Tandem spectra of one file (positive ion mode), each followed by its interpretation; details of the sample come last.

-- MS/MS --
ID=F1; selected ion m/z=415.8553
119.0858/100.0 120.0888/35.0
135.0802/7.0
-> Not annotated. Retention time: 37 s.

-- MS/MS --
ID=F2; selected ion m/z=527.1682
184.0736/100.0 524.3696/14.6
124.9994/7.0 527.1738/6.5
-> No confident match or formula. Retention time: 134 s.

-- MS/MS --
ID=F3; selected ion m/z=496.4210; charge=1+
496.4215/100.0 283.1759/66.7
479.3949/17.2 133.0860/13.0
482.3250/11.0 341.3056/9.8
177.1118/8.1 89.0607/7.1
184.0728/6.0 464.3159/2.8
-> Likely formula C26H54O7 ([M+NH4]+, ion C26H58NO7+). Class: Organooxygen compounds. Retention time: 151 s.
Chance of each structure for C26H54O7 [M+NH4]+: 3,6,9,12,15,18-Hexaoxadotriacontan-1-ol, CCCCCCCCCCCCCCOCCOCCOCCOCCOCCOCCO, p=0.30; CCCCCCCCCCCCC(C)OCCOCCOCCOCCOCCOCCO (in silico), p=0.07; other, p=0.63
Peaks: 496.4215 C26H58NO7+ precursor; 479.3949 C26H55O7+; 283.1759 C12H27O7+

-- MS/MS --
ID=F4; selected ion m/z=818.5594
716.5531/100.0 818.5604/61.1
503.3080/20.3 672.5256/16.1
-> No confident match or formula. Retention time: 134 s.

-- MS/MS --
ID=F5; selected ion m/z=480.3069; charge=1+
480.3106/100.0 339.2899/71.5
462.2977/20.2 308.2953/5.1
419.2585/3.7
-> LPE 18:1, C23H46NO7P, [M+H]+; lysophosphatidylethanolamine by its class-specific fragments. Retention time: 113 s.
Peaks: 480.3106 C23H47NO7P+ precursor; 462.2977 C23H45NO6P+; 419.2585 C21H40O6P+; 339.2899 C21H39O3+; 308.2953 C20H38NO+

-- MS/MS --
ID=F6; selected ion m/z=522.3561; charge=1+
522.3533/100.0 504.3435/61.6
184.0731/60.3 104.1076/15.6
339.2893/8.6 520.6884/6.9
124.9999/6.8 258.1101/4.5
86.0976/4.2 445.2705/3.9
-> Lipid: LPC 18:1 (C26H52NO7P, [M+H]+). Retention time: 108 s.
Peaks: 522.3533 C26H53NO7P+ precursor; 504.3435 C26H51NO6P+; 445.2705 C23H42O6P+; 339.2893 C21H39O3+; 258.1101 C8H21NO6P+; 184.0731 C5H15NO4P+; 124.9999 C2H6O4P+; 104.1076 C5H14NO+

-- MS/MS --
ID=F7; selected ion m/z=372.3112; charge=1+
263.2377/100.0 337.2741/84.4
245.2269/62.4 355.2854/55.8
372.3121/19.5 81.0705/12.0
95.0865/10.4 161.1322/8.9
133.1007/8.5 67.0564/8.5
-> Composition C21H42NO4+; not identified further. Class: Fatty Acyls. Retention time: 136 s.
Peaks: 372.3121 C21H42NO4+ precursor; 355.2854 C21H39O4+; 337.2741 C21H37O3+; 263.2377 C18H31O+; 245.2269 C18H29+; 161.1322 C12H17+; 133.1007 C10H13+; 95.0865 C7H11+; 81.0705 C6H9+

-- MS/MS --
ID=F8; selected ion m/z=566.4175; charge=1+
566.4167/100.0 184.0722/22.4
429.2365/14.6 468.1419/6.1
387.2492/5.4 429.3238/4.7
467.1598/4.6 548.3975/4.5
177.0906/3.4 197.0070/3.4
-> lysophosphatidylcholine; LPC 21:0; C29H60NO7P; [M+H]+. The spectrum gives chain length, not branching or attachment site. Retention time: 221 s.
Peaks: 566.4167 C29H61NO7P+ precursor; 387.2492 C17H40O7P+; 184.0722 C9H12O4+•; 177.0906 C11H13O2+

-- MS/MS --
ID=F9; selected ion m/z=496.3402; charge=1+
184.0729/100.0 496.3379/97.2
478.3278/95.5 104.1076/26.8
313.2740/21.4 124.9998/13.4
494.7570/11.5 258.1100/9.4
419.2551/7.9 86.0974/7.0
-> [M+H]+ of LPC 16:0, C24H50NO7P (rule-based lipid annotation). Branching and the place of the chain on the backbone are not determined. Retention time: 95 s.
Peaks: 496.3379 C24H51NO7P+ precursor; 478.3278 C24H49NO6P+; 419.2551 C21H40O6P+; 313.2740 C19H37O3+; 258.1100 C8H21NO6P+; 184.0729 C5H15NO4P+; 124.9998 C2H6O4P+; 104.1076 C5H14NO+; 86.0974 C5H12N+

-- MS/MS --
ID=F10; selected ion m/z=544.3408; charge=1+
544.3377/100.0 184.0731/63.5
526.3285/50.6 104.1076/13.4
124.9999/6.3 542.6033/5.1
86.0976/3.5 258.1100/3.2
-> [M+H]+ of LPC 20:4, C28H50NO7P (rule-based lipid annotation). Retention time: 79 s.
Peaks: 544.3377 C28H51NO7P+ precursor; 526.3285 C28H49NO6P+; 258.1100 C8H21NO6P+; 184.0731 C5H15NO4P+; 124.9999 C2H6O4P+; 104.1076 C5H14NO+

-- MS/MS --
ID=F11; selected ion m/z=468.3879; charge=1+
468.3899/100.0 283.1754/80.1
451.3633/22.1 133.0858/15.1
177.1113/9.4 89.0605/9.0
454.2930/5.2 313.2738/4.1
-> Likely formula C24H50O7 ([M+NH4]+, ion C24H54NO7+). Retention time: 103 s.
Chance of each structure for C24H50O7 [M+NH4]+: Hexaethylene glycol monododecyl ether, CCCCCCCCCCCCOCCOCCOCCOCCOCCOCCO, p=0.45; CCCCCCCCCCC(C)OCCOCCOCCOCCOCCOCCO (in silico), p=0.04; CCCCCCCC(CCCC)OCCOCCOCCOCCOCCOCCO, p=0.03; other, p=0.48
Peaks: 468.3899 C24H54NO7+ precursor; 451.3633 C24H51O7+; 283.1754 C12H27O7+

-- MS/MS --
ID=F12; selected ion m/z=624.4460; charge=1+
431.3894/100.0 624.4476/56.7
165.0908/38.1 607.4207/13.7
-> Likely formula C35H58O8 ([M+NH4]+, ion C35H62NO8+). Class: Prenol lipids. Retention time: 188 s.
Chance of each structure for C35H58O8 [M+NH4]+: Cc1c(C)c2c(c(C)c1OC1OC(C(=O)O)C(O)C(O)C1O)CCC(C)(CCCC(C)CCCC(C)CCCC(C)C)O2 (in silico), p=0.23; other, p=0.77
Peaks: 624.4476 C35H62NO8+ precursor; 607.4207 C35H59O8+; 431.3894 C29H51O2+; 165.0908 C10H13O2+

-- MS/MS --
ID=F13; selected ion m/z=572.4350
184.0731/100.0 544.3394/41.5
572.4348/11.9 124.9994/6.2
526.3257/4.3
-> Unknown. Retention time: 69 s.

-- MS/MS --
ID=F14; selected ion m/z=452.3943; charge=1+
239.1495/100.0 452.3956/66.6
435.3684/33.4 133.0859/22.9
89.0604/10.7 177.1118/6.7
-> Likely formula C24H50O6 ([M+NH4]+, ion C24H54NO6+). Class: Organooxygen compounds. Retention time: 156 s.
Chance of each structure for C24H50O6 [M+NH4]+: CCCCCCCCCCCCCCOCCOCCOCCOCCOCCO, p=0.43; CCCCCCCCCCCCC(C)OCCOCCOCCOCCOCCO (in silico), p=0.05; other, p=0.52
Peaks: 452.3956 C24H54NO6+ precursor; 435.3684 C24H51O6+; 239.1495 C10H23O6+

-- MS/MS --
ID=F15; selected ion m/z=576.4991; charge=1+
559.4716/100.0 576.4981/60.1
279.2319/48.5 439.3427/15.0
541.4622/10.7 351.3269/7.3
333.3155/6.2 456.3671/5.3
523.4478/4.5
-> Likely formula C36H62O4 ([M+NH4]+, ion C36H66NO4+). Retention time: 242 s.
Peaks: 576.4981 C36H66NO4+ precursor; 559.4716 C36H63O4+; 541.4622 C36H61O3+; 351.3269 C23H43O2+; 333.3155 C23H41O+; 279.2319 C18H31O2+

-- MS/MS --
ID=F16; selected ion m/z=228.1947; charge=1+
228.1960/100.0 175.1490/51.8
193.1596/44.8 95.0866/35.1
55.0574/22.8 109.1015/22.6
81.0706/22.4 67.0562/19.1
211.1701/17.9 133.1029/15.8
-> Composition C13H26NO2+; not identified further. Class: Fatty Acyls. Retention time: 31 s.
Peaks: 228.1960 C13H26NO2+ precursor; 211.1701 C13H23O2+; 193.1596 C13H21O+; 175.1490 C13H19+; 109.1015 C8H13+; 81.0706 C6H9+

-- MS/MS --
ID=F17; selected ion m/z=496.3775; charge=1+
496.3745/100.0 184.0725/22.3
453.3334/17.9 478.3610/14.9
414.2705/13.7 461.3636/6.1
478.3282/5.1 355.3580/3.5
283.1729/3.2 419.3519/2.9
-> Composition C25H55NO6P+; not identified further. Retention time: 237 s.
Peaks: 496.3745 C25H55NO6P+ precursor; 453.3334 C23H50O6P+; 355.3580 C23H47O2+; 184.0725 C5H15NO4P+

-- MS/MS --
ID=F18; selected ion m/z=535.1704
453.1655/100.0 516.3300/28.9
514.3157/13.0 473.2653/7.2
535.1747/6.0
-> No confident match or formula. Retention time: 38 s.

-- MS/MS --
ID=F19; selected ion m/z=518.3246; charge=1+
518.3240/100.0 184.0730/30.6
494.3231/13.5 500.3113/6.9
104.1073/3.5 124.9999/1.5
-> lysophosphatidylcholine; LPC 18:3; C26H48NO7P; [M+H]+. Retention time: 66 s.
Peaks: 518.3240 C26H49NO7P+ precursor; 500.3113 C26H47NO6P+; 184.0730 C5H15NO4P+; 124.9999 C2H6O4P+; 104.1073 C5H14NO+

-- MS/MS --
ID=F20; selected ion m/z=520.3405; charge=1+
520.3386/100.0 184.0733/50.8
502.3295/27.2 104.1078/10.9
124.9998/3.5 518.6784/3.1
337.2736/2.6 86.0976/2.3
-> LPC 18:2, C26H50NO7P, [M+H]+; lysophosphatidylcholine by its class-specific fragments. Retention time: 87 s.
Peaks: 520.3386 C26H51NO7P+ precursor; 502.3295 C26H49NO6P+; 337.2736 C21H37O3+; 184.0733 C5H15NO4P+; 124.9998 C2H6O4P+; 104.1078 C5H14NO+

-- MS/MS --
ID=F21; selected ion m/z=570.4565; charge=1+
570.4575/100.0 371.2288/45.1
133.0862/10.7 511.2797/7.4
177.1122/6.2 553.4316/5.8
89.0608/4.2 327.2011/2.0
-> Likely formula C29H60O9 ([M+NH4]+, ion C29H64NO9+). Class: Organooxygen compounds. Retention time: 117 s.
Chance of each structure for C29H60O9 [M+NH4]+: CCCCCCCCCCCC(C)OCCOCCOCCOCCOCCOCCOCCOCCO, p=0.23; CCCCCCCCCCCCCOCCOCCOCCOCCOCCOCCOCCOCCO, p=0.06; CCCCCCC(CCCCCC)OCCOCCOCCOCCOCCOCCOCCOCCO (in silico), p=0.03; other, p=0.68
Peaks: 570.4575 C29H64NO9+ precursor; 553.4316 C29H61O9+; 371.2288 C16H35O9+; 327.2011 C14H31O8+; 177.1122 C8H17O4+; 133.0862 C6H13O3+

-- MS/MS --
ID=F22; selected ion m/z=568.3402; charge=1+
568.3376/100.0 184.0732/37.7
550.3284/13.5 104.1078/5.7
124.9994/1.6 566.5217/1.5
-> [M+H]+ of LPC 22:6, C30H50NO7P (rule-based lipid annotation). Retention time: 77 s.
Peaks: 568.3376 C30H51NO7P+ precursor; 550.3284 C30H49NO6P+; 184.0732 C5H15NO4P+; 124.9994 C2H6O4P+; 104.1078 C5H14NO+

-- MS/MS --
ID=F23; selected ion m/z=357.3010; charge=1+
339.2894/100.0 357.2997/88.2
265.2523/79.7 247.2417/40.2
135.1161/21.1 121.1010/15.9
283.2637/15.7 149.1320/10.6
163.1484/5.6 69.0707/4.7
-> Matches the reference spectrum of MG 18:1: C21H40O4, ion [M+H]+. Class: monoacylglycerol. Retention time: 169 s.
Peaks: 357.2997 C21H41O4+ precursor; 339.2894 C21H39O3+; 283.2637 C18H35O2+; 265.2523 C18H33O+; 247.2417 C18H31+; 163.1484 C12H19+; 149.1320 C11H17+; 135.1161 C10H15+; 121.1010 C9H13+

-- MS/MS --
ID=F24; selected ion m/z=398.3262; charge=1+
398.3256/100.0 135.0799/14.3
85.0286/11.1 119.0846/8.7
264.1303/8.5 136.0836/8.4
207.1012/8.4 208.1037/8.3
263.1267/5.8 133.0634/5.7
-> Level 3: CAR 16:1 | C23H43NO4 | [M+H]+. Retention time: 67 s.
Peaks: 398.3256 C23H44NO4+ precursor; 207.1012 C12H15O3+; 135.0799 C9H11O+; 119.0846 C9H11+; 85.0286 C4H5O2+

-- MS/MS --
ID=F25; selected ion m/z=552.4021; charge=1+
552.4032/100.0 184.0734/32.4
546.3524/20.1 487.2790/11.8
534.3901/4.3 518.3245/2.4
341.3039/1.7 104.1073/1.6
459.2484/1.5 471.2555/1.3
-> Level 3: LPC 20:0 | C28H58NO7P | [M+H]+. Retention time: 193 s.
Peaks: 552.4032 C28H59NO7P+ precursor; 534.3901 C28H57NO6P+; 341.3039 C21H41O3+; 184.0734 C5H15NO4P+; 104.1073 C5H14NO+

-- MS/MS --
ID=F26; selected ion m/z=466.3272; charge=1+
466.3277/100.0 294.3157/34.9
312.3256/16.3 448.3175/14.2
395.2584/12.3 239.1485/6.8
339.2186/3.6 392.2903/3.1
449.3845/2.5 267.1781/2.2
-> Likely formula C23H48NO6P ([M+H]+, ion C23H49NO6P+). Class: Glycerophospholipids. Retention time: 177 s.
Peaks: 466.3277 C23H49NO6P+ precursor; 448.3175 C23H47NO5P+; 392.2903 C20H43NO4P+; 312.3256 C20H42NO+; 294.3157 C20H40N+

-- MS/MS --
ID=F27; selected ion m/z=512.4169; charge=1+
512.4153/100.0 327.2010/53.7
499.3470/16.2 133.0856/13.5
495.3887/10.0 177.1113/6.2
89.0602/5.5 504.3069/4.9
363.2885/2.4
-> Likely formula C26H54O8 ([M+NH4]+, ion C26H58NO8+). Retention time: 98 s.
Chance of each structure for C26H54O8 [M+NH4]+: Dodecylheptaglycol, CCCCCCCCCCCCOCCOCCOCCOCCOCCOCCOCCO, p=0.18; CCCCCCCCCCC(C)OCCOCCOCCOCCOCCOCCOCCO (in silico), p=0.07; CCCCCCCC(CCCC)OCCOCCOCCOCCOCCOCCOCCO, p=0.06; other, p=0.69
Peaks: 512.4153 C26H58NO8+ precursor; 495.3887 C26H55O8+; 327.2010 C14H31O8+; 177.1113 C8H17O4+; 133.0856 C6H13O3+; 89.0602 C4H9O2+

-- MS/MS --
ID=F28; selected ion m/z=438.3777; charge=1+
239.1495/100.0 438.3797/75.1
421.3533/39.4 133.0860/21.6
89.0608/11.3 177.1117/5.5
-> Likely formula C23H48O6 ([M+NH4]+, ion C23H52NO6+). Retention time: 126 s.
Chance of each structure for C23H48O6 [M+NH4]+: 2-[2-[2-[2-(2-tridecoxyethoxy)ethoxy]ethoxy]ethoxy]ethanol, CCCCCCCCCCCCCOCCOCCOCCOCCOCCO, p=0.20; CCCCCCCCCCCC(C)OCCOCCOCCOCCOCCO (in silico), p=0.08; CC(C)CC(C)CCCC(C)CCOCCOCCOCCOCCOCCO, p=0.03; other, p=0.69
Peaks: 438.3797 C23H52NO6+ precursor; 421.3533 C23H49O6+; 239.1495 C10H23O6+

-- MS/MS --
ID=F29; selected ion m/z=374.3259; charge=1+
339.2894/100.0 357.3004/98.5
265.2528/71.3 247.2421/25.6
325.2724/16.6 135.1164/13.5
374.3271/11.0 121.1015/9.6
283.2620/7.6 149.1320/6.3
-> [M+NH4]+ of MG 18:1, C21H40O4. Retention time: 171 s.
Peaks: 374.3271 C21H44NO4+ precursor; 357.3004 C21H41O4+; 339.2894 C21H39O3+; 325.2724 C20H37O3+; 283.2620 C18H35O2+; 265.2528 C18H33O+; 247.2421 C18H31+; 149.1320 C11H17+; 135.1164 C10H15+; 121.1015 C9H13+

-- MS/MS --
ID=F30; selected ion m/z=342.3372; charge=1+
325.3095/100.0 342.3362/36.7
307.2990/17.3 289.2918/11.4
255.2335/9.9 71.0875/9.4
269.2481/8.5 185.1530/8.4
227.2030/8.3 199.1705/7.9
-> Composition C21H44NO2+; not identified further. Retention time: 245 s.
Peaks: 342.3362 C21H44NO2+ precursor; 325.3095 C21H41O2+; 307.2990 C21H39O+; 269.2481 C17H33O2+; 255.2335 C16H31O2+; 199.1705 C12H23O2+; 185.1530 C11H21O2+

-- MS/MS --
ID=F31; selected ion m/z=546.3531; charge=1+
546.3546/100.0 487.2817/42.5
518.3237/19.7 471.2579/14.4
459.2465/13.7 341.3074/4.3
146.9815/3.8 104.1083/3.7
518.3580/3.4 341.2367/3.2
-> Likely formula C26H54NO7P ([M+Na]+, ion C26H54NNaO7P+). Class: Glycerophospholipids. Retention time: 192 s.
Peaks: 546.3546 C26H54NNaO7P+ precursor; 518.3580 C25H54NNaO6P+; 518.3237 C24H50NNaO7P+; 487.2817 C23H45NaO7P+; 459.2465 C21H41NaO7P+; 146.9815 C2H5NaO4P+

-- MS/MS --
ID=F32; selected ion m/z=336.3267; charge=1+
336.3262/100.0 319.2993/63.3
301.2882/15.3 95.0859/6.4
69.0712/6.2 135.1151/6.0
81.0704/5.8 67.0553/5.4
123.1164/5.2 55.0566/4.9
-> Composition C22H42NO+; not identified further. Retention time: 232 s.
Peaks: 336.3262 C22H42NO+ precursor; 319.2993 C22H39O+; 301.2882 C22H37+; 123.1164 C9H15+; 95.0859 C7H11+; 81.0704 C6H9+; 67.0553 C5H7+

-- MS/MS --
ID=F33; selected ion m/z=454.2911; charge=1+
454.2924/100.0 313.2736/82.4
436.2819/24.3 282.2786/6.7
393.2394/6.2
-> Fragments are those of a lysophosphatidylethanolamine. Mass fits LPE 16:0, C21H44NO7P, as [M+H]+. Retention time: 103 s.
Peaks: 454.2924 C21H45NO7P+ precursor; 436.2819 C21H43NO6P+; 393.2394 C19H38O6P+; 313.2736 C19H37O3+; 282.2786 C18H36NO+

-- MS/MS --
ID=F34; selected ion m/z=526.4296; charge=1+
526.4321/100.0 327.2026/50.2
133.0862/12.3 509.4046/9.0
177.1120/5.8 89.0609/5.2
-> Composition C27H60NO8+; not identified further. Class: Organooxygen compounds. Retention time: 119 s.
Peaks: 526.4321 C27H60NO8+ precursor; 509.4046 C27H57O8+; 327.2026 C14H31O8+

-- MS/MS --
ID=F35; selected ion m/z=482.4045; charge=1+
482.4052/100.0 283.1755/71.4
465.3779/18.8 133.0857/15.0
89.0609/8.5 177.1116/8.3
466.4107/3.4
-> Likely formula C25H52O7 ([M+NH4]+, ion C25H56NO7+). Retention time: 128 s.
Chance of each structure for C25H52O7 [M+NH4]+: CCCCCCCCCCCCCOCCOCCOCCOCCOCCOCCO, p=0.22; CCCCCCCCCCCC(C)OCCOCCOCCOCCOCCOCCO (in silico), p=0.10; other, p=0.68
Peaks: 482.4052 C25H56NO7+ precursor; 465.3779 C25H53O7+; 283.1755 C12H27O7+

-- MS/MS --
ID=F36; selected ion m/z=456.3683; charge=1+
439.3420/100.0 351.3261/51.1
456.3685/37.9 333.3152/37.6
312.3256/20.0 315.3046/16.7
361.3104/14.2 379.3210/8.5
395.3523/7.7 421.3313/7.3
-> Composition C26H50NO5+; not identified further. Class: Fatty Acyls. Retention time: 241 s.
Peaks: 456.3685 C26H50NO5+ precursor; 439.3420 C26H47O5+; 421.3313 C26H45O4+; 395.3523 C25H47O3+; 379.3210 C24H43O3+; 361.3104 C24H41O2+; 351.3261 C23H43O2+; 333.3152 C23H41O+; 315.3046 C23H39+; 312.3256 C20H42NO+

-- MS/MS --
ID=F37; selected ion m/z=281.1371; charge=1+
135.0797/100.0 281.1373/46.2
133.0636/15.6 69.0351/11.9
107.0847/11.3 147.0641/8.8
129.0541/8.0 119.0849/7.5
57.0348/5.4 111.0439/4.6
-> Composition C15H21O5+; not identified further. Retention time: 39 s.
Peaks: 281.1373 C15H21O5+ precursor; 135.0797 C9H11O+; 129.0541 C6H9O3+; 119.0849 C9H11+; 111.0439 C6H7O2+; 107.0847 C8H11+

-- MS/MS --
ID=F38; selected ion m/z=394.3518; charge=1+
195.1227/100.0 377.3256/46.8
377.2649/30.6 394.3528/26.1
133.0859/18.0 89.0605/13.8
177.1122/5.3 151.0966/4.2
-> Likely formula C21H44O5 ([M+NH4]+, ion C21H48NO5+). Class: Organooxygen compounds. Retention time: 131 s.
Chance of each structure for C21H44O5 [M+NH4]+: 2-[2-[2-(2-tridecoxyethoxy)ethoxy]ethoxy]ethanol, CCCCCCCCCCCCCOCCOCCOCCOCCO, p=0.26; 2-[2-[2-[2-(11-methyldodecoxy)ethoxy]ethoxy]ethoxy]ethanol, CC(C)CCCCCCCCCCOCCOCCOCCOCCO, p=0.03; other, p=0.71
Peaks: 394.3528 C21H48NO5+ precursor; 377.3256 C21H45O5+; 195.1227 C8H19O5+; 151.0966 C6H15O4+

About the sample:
Organism or sample type: Mus musculus
Study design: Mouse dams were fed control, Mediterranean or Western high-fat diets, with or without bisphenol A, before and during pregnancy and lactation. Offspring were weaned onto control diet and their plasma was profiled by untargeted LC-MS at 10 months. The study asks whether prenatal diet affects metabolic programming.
Preparation in this study: Plasma from 10-month-old offspring analysed by untargeted QTOF LC-MS; pooled plasma, experiment pool and lipid standard runs included.
Time: 10 months
Treatment: maternal Western diet plus BPA
Material: plasma
Project: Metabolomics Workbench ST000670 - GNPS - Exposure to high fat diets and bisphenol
Tags: Metabolomics Workbench, ST000670, MS analysis
Accession: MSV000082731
